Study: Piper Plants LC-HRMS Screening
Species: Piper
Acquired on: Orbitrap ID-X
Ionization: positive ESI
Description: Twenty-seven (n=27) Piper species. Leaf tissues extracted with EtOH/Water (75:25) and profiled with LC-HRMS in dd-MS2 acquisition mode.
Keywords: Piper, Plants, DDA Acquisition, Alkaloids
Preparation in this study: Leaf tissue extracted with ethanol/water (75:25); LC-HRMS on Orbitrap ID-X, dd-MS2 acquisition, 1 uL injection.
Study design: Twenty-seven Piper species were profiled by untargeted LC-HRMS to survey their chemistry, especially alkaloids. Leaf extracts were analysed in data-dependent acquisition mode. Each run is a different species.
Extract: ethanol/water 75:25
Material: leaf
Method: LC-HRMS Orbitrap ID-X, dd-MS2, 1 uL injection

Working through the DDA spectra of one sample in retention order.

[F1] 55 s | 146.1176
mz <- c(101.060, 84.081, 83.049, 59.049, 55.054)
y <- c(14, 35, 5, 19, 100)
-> Composition C7H16NO2+; not identified further. (p = 1.00).
Annotated peaks: 101.060 = C5H9O2+ (C2H7N lost); 84.081 = C5H10N+ (C2H6O2 lost); 83.049 = C5H7O+ (C2H9NO lost); 59.049 = C3H7O+ (C4H9NO lost); 55.054 = C4H7+ (C3H9NO2 lost)

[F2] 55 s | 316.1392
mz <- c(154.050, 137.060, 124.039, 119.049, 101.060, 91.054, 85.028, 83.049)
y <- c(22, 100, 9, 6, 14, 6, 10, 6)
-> Composition C14H22NO7+; not identified further. (p = 1.00).
Annotated peaks: 154.050 = C7H8NO3+; 137.060 = C8H9O2+; 124.039 = C6H6NO2+; 119.049 = C8H7O+; 101.060 = C5H9O2+; 91.054 = C7H7+; 85.028 = C4H5O2+; 83.049 = C5H7O+

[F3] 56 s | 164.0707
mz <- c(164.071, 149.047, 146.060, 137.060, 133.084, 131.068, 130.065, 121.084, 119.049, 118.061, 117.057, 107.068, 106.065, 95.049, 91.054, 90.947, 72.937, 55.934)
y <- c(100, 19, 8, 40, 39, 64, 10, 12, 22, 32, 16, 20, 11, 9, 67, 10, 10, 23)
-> Composition C9H10NO2+; not identified further. (p = 0.93).
Annotated peaks: 164.071 = precursor; 149.047 = C8H7NO2+•; 146.060 = C9H8NO+ (H2O lost); 137.060 = C8H9O2+ (HCN lost); 119.049 = C8H7O+ (CH3NO lost); 117.057 = C8H7N+•; 106.065 = C7H8N+ (C2H2O2 lost); 95.049 = C6H7O+ (C3H3NO lost); 91.054 = C7H7+ (C2H3NO2 lost)

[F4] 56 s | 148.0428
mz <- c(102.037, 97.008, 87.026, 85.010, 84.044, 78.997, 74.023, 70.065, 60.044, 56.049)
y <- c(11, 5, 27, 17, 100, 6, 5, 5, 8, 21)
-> Composition C5H10NO2S+; not identified further. (p = 0.95).
Annotated peaks: 102.037 = C4H8NS+ (CH2O2 lost); 87.026 = C4H7S+ (CH3NO2 lost); 85.010 = C4H5S+ (CH5NO2 lost); 84.044 = C4H6NO+ (CH4OS lost); 74.023 = C2H4NO2+ (C3H6S lost); 70.065 = C4H8N+ (CH2O2S lost); 60.044 = C2H6NO+ (C3H4OS lost); 56.049 = C3H6N+ (C2H4O2S lost)

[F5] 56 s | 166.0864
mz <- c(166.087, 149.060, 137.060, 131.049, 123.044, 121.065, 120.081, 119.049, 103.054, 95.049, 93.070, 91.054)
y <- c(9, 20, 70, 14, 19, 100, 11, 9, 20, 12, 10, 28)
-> Composition C9H12NO2+; not identified further. Likely class: Tetrahydroisoquinolines. (p = 1.00).
Annotated peaks: 166.087 = precursor; 149.060 = C9H9O2+ (NH3 lost); 137.060 = C8H9O2+ (CH3N lost); 131.049 = C9H7O+ (H2O + NH3 lost); 123.044 = C7H7O2+ (C2H5N lost); 121.065 = C8H9O+ (CH3NO lost); 120.081 = C8H10N+ (CH2O2 lost); 119.049 = C8H7O+ (CH5NO lost); 103.054 = C8H7+ (CH5NO2 lost); 95.049 = C6H7O+ (C3H5NO lost); 93.070 = C7H9+ (C2H3NO2 lost); 91.054 = C7H7+ (C2H5NO2 lost)

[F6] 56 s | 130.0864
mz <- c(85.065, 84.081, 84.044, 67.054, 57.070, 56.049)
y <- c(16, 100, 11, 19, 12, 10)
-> Tentative: Pipecolic acid (C6H11NO2, [M+H]+), O=C(O)C1CCCCN1, or a close isomer. The isomer cycloleucine (NC1(C(=O)O)CCCC1) fits about as well.
Annotated peaks: 84.081 = C5H10N+ (CH2O2 lost); 84.044 = C4H6NO+ (C2H6O lost); 57.070 = C4H9+ (C2H3NO2 lost); 56.049 = C3H6N+ (C3H6O2 lost)

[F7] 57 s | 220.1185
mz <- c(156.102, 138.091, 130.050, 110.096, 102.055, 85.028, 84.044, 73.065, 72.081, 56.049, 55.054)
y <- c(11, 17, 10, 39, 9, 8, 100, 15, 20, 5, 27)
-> Ion C9H18NO5+, likely [M+H]+ of C9H17NO5; structure open. Likely class: Carboxylic acids and derivatives. (p = 1.00).
Annotated peaks: 156.102 = C8H14NO2+ (CH2O2 + H2O lost); 138.091 = C8H12NO+ (CH6O4 lost); 130.050 = C5H8NO3+ (C4H10O2 lost); 110.096 = C7H12N+; 102.055 = C4H8NO2+; 85.028 = C4H5O2+; 84.044 = C4H6NO+; 73.065 = C4H9O+; 72.081 = C4H10N+; 56.049 = C3H6N+; 55.054 = C4H7+

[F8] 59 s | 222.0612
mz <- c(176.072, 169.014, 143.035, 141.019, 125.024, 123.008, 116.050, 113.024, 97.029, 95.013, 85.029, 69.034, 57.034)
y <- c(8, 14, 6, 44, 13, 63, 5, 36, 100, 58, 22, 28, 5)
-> Ion C7H12NO7+, likely [M+NH4]+ of C7H8O7; structure open. (p = 0.99).
Annotated peaks: 125.024 = C6H5O3+ (CH7NO4 lost); 113.024 = C5H5O3+; 97.029 = C5H5O2+; 95.013 = C5H3O2+; 85.029 = C4H5O2+; 69.034 = C4H5O+; 57.034 = C3H5O+

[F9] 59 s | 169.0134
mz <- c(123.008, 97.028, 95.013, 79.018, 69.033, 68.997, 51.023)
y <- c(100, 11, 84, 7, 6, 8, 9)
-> Composition C7H5O5+; not identified further. (p = 1.00).
Annotated peaks: 97.028 = C5H5O2+ (C2O3 lost); 95.013 = C5H3O2+ (C2H2O3 lost); 79.018 = C5H3O+ (C2H2O4 lost); 69.033 = C4H5O+ (C3O4 lost); 68.997 = C3HO2+; 51.023 = C4H3+

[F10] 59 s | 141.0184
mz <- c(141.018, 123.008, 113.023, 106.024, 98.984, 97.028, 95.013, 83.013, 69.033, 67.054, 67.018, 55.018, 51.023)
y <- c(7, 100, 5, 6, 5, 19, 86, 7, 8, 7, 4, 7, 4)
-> Composition C6H5O4+; not identified further. (p = 1.00).
Annotated peaks: 141.018 = precursor; 113.023 = C5H5O3+ (CO lost); 97.028 = C5H5O2+ (CO2 lost); 95.013 = C5H3O2+ (CH2O2 lost); 83.013 = C4H3O2+ (C2H2O2 lost); 69.033 = C4H5O+ (C2O3 lost); 67.018 = C4H3O+ (C2H2O3 lost); 55.018 = C3H3O+ (C3H2O3 lost); 51.023 = C4H3+ (C2H2O4 lost)

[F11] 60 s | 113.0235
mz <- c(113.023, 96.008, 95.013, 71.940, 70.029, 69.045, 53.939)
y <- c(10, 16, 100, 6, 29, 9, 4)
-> Ion C5H5O3+, likely [M+H]+ of C5H4O3; structure open. (p = 0.94).
Annotated peaks: 113.023 = precursor; 95.013 = C5H3O2+ (H2O lost)
Ranked candidates for C5H4O3 [M+H]+: 2-Furoic acid, O=C(O)c1ccco1 (40%); 3-Furoic acid, O=C(O)c1ccoc1 (3%); other (57%)

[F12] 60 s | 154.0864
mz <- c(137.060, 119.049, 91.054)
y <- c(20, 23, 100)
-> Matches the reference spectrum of Dopamine. Formula C8H11NO2, ion [M+H]+, structure NCCc1ccc(O)c(O)c1.
Annotated peaks: 137.060 = C8H9O2+ (NH3 lost); 119.049 = C8H7O+ (H2O + NH3 lost); 91.054 = C7H7+ benzyl/tropylium
